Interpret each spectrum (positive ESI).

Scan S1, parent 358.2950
124.112[67] "C8H14N+", 163.148[28] "C12H19+", 236.074[40], 299.182[24], 304.263[24] "C20H34NO+ (loss of 3 H2O)", 322.274[106] "C20H36NO2+ (loss of 2 H2O)", 340.249[15], 340.284[481] "C20H38NO3+ (loss of H2O)", 341.288[63], 358.295[1000] "C20H40NO4+ (precursor)"
Assignment: Ion formula C20H40NO4+; adduct and structure open. RT = 3.3 min

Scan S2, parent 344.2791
124.112[151] "C8H14N+", 185.153[55] "C11H21O2+", 211.169[34] "C13H23O2+", 290.248[45] "C19H32NO+ (loss of 3 H2O)", 292.097[70], 308.258[218] "C19H34NO2+ (loss of 2 H2O)", 312.253[36] "C18H34NO3+ (loss of CH4O)", 326.269[720] "C19H36NO3+ (loss of H2O)", 327.272[97], 344.279[1000] "C19H38NO4+ (precursor)"
Assignment: Ion formula C19H38NO4+; adduct and structure open. RT = 3.3 min

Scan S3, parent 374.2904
114.091[110] "C6H12NO+", 122.096[105] "C8H12N+", 170.060[81], 302.248[97] "C20H32NO+ (loss of H8O4)", 320.258[173] "C20H34NO2+ (loss of 3 H2O)", 334.137[87], 338.269[462] "C20H36NO3+ (loss of 2 H2O)", 356.280[1000] "C20H38NO4+ (loss of H2O)", 357.283[116], 374.290[522] "C20H40NO5+ (precursor)"
Assignment: C20H40NO5+; most likely C20H39NO5 as [M+H]+. No structure assigned. RT = 3.4 min

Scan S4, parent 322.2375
120.081[23], 122.060[70] "C7H8NO+", 268.206[14], 286.216[1000] "C19H28NO+ (loss of 2 H2O)", 287.220[140], 304.227[730] "C19H30NO2+ (loss of H2O)", 305.230[98], 322.237[590] "C19H32NO3+ (precursor)"
Assignment: C19H32NO3+; most likely C19H31NO3 as [M+H]+. No structure assigned. RT = 3.4 min

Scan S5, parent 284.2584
110.096[9], 168.102[6], 186.112[6], 242.117[5], 248.237[47] "C17H30N+ (loss of 2 H2O)", 266.248[357] "C17H32NO+ (loss of H2O)", 267.251[32], 284.258[1000] "C17H34NO2+ (precursor)"
Assignment: C17H34NO2+; most likely C17H33NO2 as [M+H]+. No structure assigned. RT = 3.4 min

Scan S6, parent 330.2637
114.091[52] "C6H12NO+", 124.076[38], 130.086[20], 140.107[28], 276.232[172] "C18H30NO+ (loss of 3 H2O)", 294.242[399] "C18H32NO2+ (loss of 2 H2O)", 295.246[41], 312.253[1000] "C18H34NO3+ (loss of H2O)", 313.257[110], 330.264[266] "C18H36NO4+ (precursor)"
Assignment: C18H36NO4+; most likely C18H35NO4 as [M+H]+. No structure assigned. RT = 3.4 min

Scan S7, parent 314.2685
124.112[25] "C8H14N+", 125.096[22] "C8H13O+", 137.132[12], 278.211[16], 278.248[85] "C18H32NO+ (loss of 2 H2O)", 295.246[22], 296.222[98], 296.258[385] "C18H34NO2+ (loss of H2O)", 297.262[36], 314.269[1000] "C18H36NO3+ (precursor)"
Assignment: Ion formula C18H36NO3+; adduct and structure open. RT = 3.4 min

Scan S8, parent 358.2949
107.049[55] "C7H7O+", 124.112[101] "C8H14N+", 163.148[37] "C12H19+", 199.169[37] "C12H23O2+", 304.263[24] "C20H34NO+ (loss of 3 H2O)", 322.274[146] "C20H36NO2+ (loss of 2 H2O)", 340.249[20], 340.285[582] "C20H38NO3+ (loss of H2O)", 341.288[81], 358.295[1000] "C20H40NO4+ (precursor)"
Assignment: Ion formula C20H40NO4+; adduct and structure open. RT = 3.4 min

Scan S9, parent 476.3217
124.112[37] "C8H14N+", 278.248[59] "C18H32NO+", 296.258[247] "C18H34NO2+", 297.262[28], 314.269[377] "C18H36NO3+", 315.272[39], 440.301[22] "C24H42NO6+ (loss of 2 H2O)", 458.311[502] "C24H44NO7+ (loss of H2O)", 459.314[72], 476.322[1000] "C24H46NO8+ (precursor)"
Assignment: C24H46NO8+; most likely C24H45NO8 as [M+H]+. No structure assigned. RT = 3.4 min

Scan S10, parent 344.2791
120.065[61] "C4H10NO3+", 124.112[113] "C8H14N+", 154.123[40] "C9H16NO+", 290.248[60] "C19H32NO+ (loss of 3 H2O)", 308.258[215] "C19H34NO2+ (loss of 2 H2O)", 326.233[45], 326.269[660] "C19H36NO3+ (loss of H2O)", 327.097[34], 327.272[92], 344.280[1000] "C19H38NO4+ (precursor)"
Assignment: Ion formula C19H38NO4+; adduct and structure open. RT = 3.4 min

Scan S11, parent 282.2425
109.101[19] "C8H13+", 110.096[18] "C7H12N+", 123.117[57] "C9H15+", 124.112[244] "C8H14N+", 163.148[39] "C12H19+", 177.127[20], 246.221[23] "C17H28N+ (loss of 2 H2O)", 264.232[246] "C17H30NO+ (loss of H2O)", 265.235[25], 282.243[1000] "C17H32NO2+ (precursor)"
Assignment: Ion formula C17H32NO2+; adduct and structure open. RT = 3.4 min

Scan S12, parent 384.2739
136.076[59] "C8H10NO+", 154.086[711] "C8H12NO2+", 166.086[41] "C9H12NO2+", 180.102[280] "C10H14NO2+", 182.081[51] "C9H12NO3+", 330.243[86] "C21H32NO2+ (loss of 3 H2O)", 348.253[293] "C21H34NO3+ (loss of 2 H2O)", 366.264[499] "C21H36NO4+ (loss of H2O)", 367.267[76], 384.274[1000] "C21H38NO5+ (precursor)"
Assignment: C21H38NO5+; most likely C21H37NO5 as [M+H]+. No structure assigned. RT = 3.4 min

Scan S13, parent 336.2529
144.102[36] "C7H14NO2+", 207.174[35] "C14H23O+", 263.201[36] "C17H27O2+ (loss of C3H7NO)", 282.222[37] "C20H28N+ (loss of 3 H2O)", 295.188[43], 300.232[92] "C20H30NO+ (loss of 2 H2O)", 318.207[31], 318.243[510] "C20H32NO2+ (loss of H2O)", 319.246[56], 336.253[1000] "C20H34NO3+ (precursor)"
Assignment: Ion formula C20H34NO3+; adduct and structure open. RT = 3.4 min

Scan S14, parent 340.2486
122.096[179] "C8H12N+", 154.123[169] "C9H16NO+", 243.134[131], 286.216[162] "C19H28NO+ (loss of 3 H2O)", 304.227[201] "C19H30NO2+ (loss of 2 H2O)", 308.222[355] "C18H30NO3+ (loss of CH4O)", 322.238[1000] "C19H32NO3+ (loss of H2O)", 322.274[309], 323.160[140], 340.249[686] "C19H34NO4+ (precursor)"
Assignment: C19H34NO4+; most likely C19H33NO4 as [M+H]+. No structure assigned. RT = 3.5 min

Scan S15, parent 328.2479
112.076[261] "C6H10NO+", 114.055[120] "C5H8NO2+", 130.065[75] "C9H8N+", 190.086[95], 292.227[217] "C18H30NO2+ (loss of 2 H2O)", 300.171[74], 310.237[946] "C18H32NO3+ (loss of H2O)", 310.274[115], 311.241[89], 328.248[1000] "C18H34NO4+ (precursor)"
Assignment: C18H34NO4+; most likely C18H33NO4 as [M+H]+. No structure assigned. RT = 3.5 min

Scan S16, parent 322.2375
115.075[8] "C6H11O2+", 286.216[79] "C19H28NO+ (loss of 2 H2O)", 287.220[10], 304.227[163] "C19H30NO2+ (loss of H2O)", 305.230[20], 322.237[1000] "C19H32NO3+ (precursor)"
Assignment: Ion formula C19H32NO3+; adduct and structure open. RT = 3.5 min

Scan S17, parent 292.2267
109.101[6], 237.185[6], 273.204[12], 274.216[610] "C18H28NO+ (loss of H2O)", 275.220[53], 292.227[1000] "C18H30NO2+ (precursor)"
Assignment: Ion formula C18H30NO2+; adduct and structure open. RT = 3.5 min

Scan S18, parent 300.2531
123.117[42] "C9H15+", 124.112[68] "C8H14N+", 136.076[15] "C8H10NO+", 141.127[27] "C9H17O+", 149.132[27] "C11H17+", 264.232[78] "C17H30NO+ (loss of 2 H2O)", 281.267[16], 282.242[362] "C17H32NO2+ (loss of H2O)", 283.246[35], 300.253[1000] "C17H34NO3+ (precursor)"
Assignment: C17H34NO3+; most likely C17H33NO3 as [M+H]+. No structure assigned. RT = 3.5 min

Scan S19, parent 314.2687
124.112[18], 126.091[7], 260.237[23], 261.221[11], 278.248[126] "C18H32NO+ (loss of 2 H2O)", 279.251[12], 296.258[667] "C18H34NO2+ (loss of H2O)", 297.262[73], 314.269[1000] "C18H36NO3+ (precursor)"
Assignment: Ion formula C18H36NO3+; adduct and structure open. RT = 3.5 min

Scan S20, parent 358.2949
124.112[107] "C8H14N+", 163.148[29] "C12H19+", 181.159[22] "C12H21O+", 199.169[39] "C12H23O2+", 322.238[26], 322.274[169] "C20H36NO2+ (loss of 2 H2O)", 323.277[22], 340.284[538] "C20H38NO3+ (loss of H2O)", 341.288[73], 358.295[1000] "C20H40NO4+ (precursor)"
Assignment: Ion formula C20H40NO4+; adduct and structure open. RT = 3.5 min

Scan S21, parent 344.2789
114.091[33] "C6H12NO+", 124.112[66] "C8H14N+", 130.086[37] "C6H12NO2+", 154.123[44] "C9H16NO+", 251.162[39], 290.248[53] "C19H32NO+ (loss of 3 H2O)", 308.258[141] "C19H34NO2+ (loss of 2 H2O)", 326.269[462] "C19H36NO3+ (loss of H2O)", 327.272[56], 344.279[1000] "C19H38NO4+ (precursor)"
Assignment: Ion formula C19H38NO4+; adduct and structure open. RT = 3.5 min

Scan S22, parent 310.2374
112.076[355] "C6H10NO+", 138.091[32] "C8H12NO+", 163.148[24] "C12H19+", 256.206[39] "C18H26N+ (loss of 3 H2O)", 274.216[180] "C18H28NO+ (loss of 2 H2O)", 275.220[20], 292.227[225] "C18H30NO2+ (loss of H2O)", 292.262[19], 293.230[24], 310.237[1000] "C18H32NO3+ (precursor)"
Assignment: Ion formula C18H32NO3+; adduct and structure open. RT = 3.5 min

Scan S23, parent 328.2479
112.076[209] "C6H10NO+", 137.132[16], 138.091[11], 140.070[11], 163.148[15], 274.216[30], 292.227[89] "C18H30NO2+ (loss of 2 H2O)", 310.237[1000] "C18H32NO3+ (loss of H2O)", 311.241[97], 328.248[543] "C18H34NO4+ (precursor)"
Assignment: C18H34NO4+; most likely C18H33NO4 as [M+H]+. No structure assigned. RT = 3.6 min

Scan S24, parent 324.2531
120.081[49] "C8H10N+", 122.060[162] "C7H8NO+", 270.221[402] "C19H28N+ (loss of 3 H2O)", 271.225[40], 288.232[1000] "C19H30NO+ (loss of 2 H2O)", 289.235[108], 306.242[519] "C19H32NO2+ (loss of H2O)", 307.246[59], 324.253[681] "C19H34NO3+ (precursor)"
Assignment: C19H34NO3+; most likely C19H33NO3 as [M+H]+. No structure assigned. RT = 3.6 min

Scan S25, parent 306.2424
106.065[15], 120.081[26], 122.060[64] "C7H8NO+", 233.154[14], 270.221[438] "C19H28N+ (loss of 2 H2O)", 271.225[49], 288.197[68], 288.232[699] "C19H30NO+ (loss of H2O)", 289.235[72], 306.243[1000] "C19H32NO2+ (precursor)"
Assignment: Ion formula C19H32NO2+; adduct and structure open. RT = 3.6 min

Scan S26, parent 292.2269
109.101[44] "C8H13+", 132.044[44] "C8H6NO+", 177.164[63] "C13H21+", 201.164[39] "C15H21+ (loss of C3H9NO2)", 237.185[41] "C15H25O2+ (loss of C3H5N)", 256.206[69] "C18H26N+ (loss of 2 H2O)", 274.216[567] "C18H28NO+ (loss of H2O)", 275.082[60], 275.220[48], 292.227[1000] "C18H30NO2+ (precursor)"
Assignment: Ion formula C18H30NO2+; adduct and structure open. RT = 3.6 min

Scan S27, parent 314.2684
124.112[19], 126.091[8], 260.237[20], 261.221[12], 278.248[129] "C18H32NO+ (loss of 2 H2O)", 279.251[11], 296.258[691] "C18H34NO2+ (loss of H2O)", 297.262[66], 314.269[1000] "C18H36NO3+ (precursor)"
Assignment: C18H36NO3+; most likely C18H35NO3 as [M+H]+. No structure assigned. RT = 3.6 min

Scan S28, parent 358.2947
124.112[61] "C8H14N+", 163.148[16], 304.263[21] "C20H34NO+ (loss of 3 H2O)", 322.274[109] "C20H36NO2+ (loss of 2 H2O)", 326.269[27] "C19H36NO3+ (loss of CH4O)", 340.194[54], 340.249[25], 340.284[481] "C20H38NO3+ (loss of H2O)", 341.288[64], 358.295[1000] "C20H40NO4+ (precursor)"
Assignment: Ion formula C20H40NO4+; adduct and structure open. RT = 3.6 min

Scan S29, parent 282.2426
109.101[28] "C8H13+", 123.080[37] "C8H11O+", 123.117[56] "C9H15+", 124.112[205] "C8H14N+", 149.132[35] "C11H17+", 214.076[85], 246.222[33] "C17H28N+ (loss of 2 H2O)", 263.257[37], 264.232[335] "C17H30NO+ (loss of H2O)", 282.243[1000] "C17H32NO2+ (precursor)"
Assignment: Ion formula C17H32NO2+; adduct and structure open. RT = 3.6 min

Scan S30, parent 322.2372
120.081[15], 122.060[26], 129.102[8], 286.216[751] "C19H28NO+ (loss of 2 H2O)", 287.220[103], 304.227[325] "C19H30NO2+ (loss of H2O)", 305.230[46], 322.237[1000] "C19H32NO3+ (precursor)"
Assignment: Ion formula C19H32NO3+; adduct and structure open. RT = 3.6 min

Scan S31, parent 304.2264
120.081[31], 121.101[27], 167.107[74] "C10H15O2+", 185.117[127], 205.158[40] "C14H21O+ (loss of C5H9NO)", 223.169[26], 286.183[44], 286.216[1000] "C19H28NO+ (loss of H2O)", 287.220[117], 304.226[664] "C19H30NO2+ (precursor)"
Assignment: Ion formula C19H30NO2+; adduct and structure open. RT = 3.7 min

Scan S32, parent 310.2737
124.112[296] "C8H14N+", 125.115[12], 151.148[6], 274.216[11], 274.253[17], 292.228[17], 292.263[568] "C19H34NO+ (loss of H2O)", 293.267[68], 310.274[1000] "C19H36NO2+ (precursor)"
Assignment: Ion formula C19H36NO2+; adduct and structure open. RT = 3.7 min

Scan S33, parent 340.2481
122.096[118] "C8H12N+", 124.112[145] "C8H14N+", 138.055[144] "C7H8NO2+", 154.123[173] "C9H16NO+", 286.216[340] "C19H28NO+ (loss of 3 H2O)", 304.227[825] "C19H30NO2+ (loss of 2 H2O)", 308.258[359], 322.238[857] "C19H32NO3+ (loss of H2O)", 322.274[288], 340.249[1000] "C19H34NO4+ (precursor)"
Assignment: C19H34NO4+; most likely C19H33NO4 as [M+H]+. No structure assigned. RT = 3.7 min

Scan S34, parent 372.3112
124.112[50] "C8H14N+", 223.169[45], 261.221[34] "C18H29O+", 290.248[40] "C19H32NO+ (loss of C2H10O3)", 336.253[84], 336.289[93] "C21H38NO2+ (loss of 2 H2O)", 354.265[201], 354.300[455] "C21H40NO3+ (loss of H2O)", 355.303[59], 372.311[1000] "C21H42NO4+ (precursor)"
Assignment: Ion formula C21H42NO4+; adduct and structure open. RT = 3.7 min

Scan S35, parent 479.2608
175.119[33], 201.098[242] "C7H13N4O3+", 251.150[92], 255.134[34], 288.203[205] "C12H26N5O3+", 297.156[42] "C13H21N4O4+", 314.182[1000] "C13H24N5O4+", 315.186[73], 366.177[81] "C16H24N5O5+", 479.261[76] "C22H35N6O6+ (precursor)"
Assignment: C22H35N6O6+; most likely C22H34N6O6 as [M+H]+. No structure assigned. RT = 3.7 min

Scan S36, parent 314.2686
124.112[31] "C8H14N+", 126.091[10], 137.132[8], 260.237[7], 278.248[82] "C18H32NO+ (loss of 2 H2O)", 279.232[7], 279.251[9], 296.258[478] "C18H34NO2+ (loss of H2O)", 297.262[55], 314.269[1000] "C18H36NO3+ (precursor)"
Assignment: C18H36NO3+; most likely C18H35NO3 as [M+H]+. No structure assigned. RT = 3.7 min

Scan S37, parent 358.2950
124.112[61] "C8H14N+", 137.132[18], 154.122[26] "C9H16NO+", 304.263[41] "C20H34NO+ (loss of 3 H2O)", 322.274[160] "C20H36NO2+ (loss of 2 H2O)", 323.277[19], 326.269[23] "C19H36NO3+ (loss of CH4O)", 340.284[522] "C20H38NO3+ (loss of H2O)", 341.288[73], 358.295[1000] "C20H40NO4+ (precursor)"
Assignment: Ion formula C20H40NO4+; adduct and structure open. RT = 3.7 min

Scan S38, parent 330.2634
114.091[124] "C6H12NO+", 122.096[45] "C8H12N+", 124.076[64] "C7H10NO+", 140.107[65] "C8H14NO+", 276.232[169] "C18H30NO+ (loss of 3 H2O)", 294.243[384] "C18H32NO2+ (loss of 2 H2O)", 311.241[70], 312.253[1000] "C18H34NO3+ (loss of H2O)", 313.256[109], 330.264[989] "C18H36NO4+ (precursor)"
Assignment: C18H36NO4+; most likely C18H35NO4 as [M+H]+. No structure assigned. RT = 3.7 min

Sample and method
Source: Streptomyces sp.
MS platform: Q Exactive
Preparation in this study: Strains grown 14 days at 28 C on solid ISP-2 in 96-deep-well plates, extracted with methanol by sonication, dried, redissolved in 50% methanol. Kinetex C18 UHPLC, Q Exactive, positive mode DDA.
Material: culture extract
Extract: methanol
Method: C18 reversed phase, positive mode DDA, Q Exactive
Medium: ISP-2 agar
Time: 14 days
Data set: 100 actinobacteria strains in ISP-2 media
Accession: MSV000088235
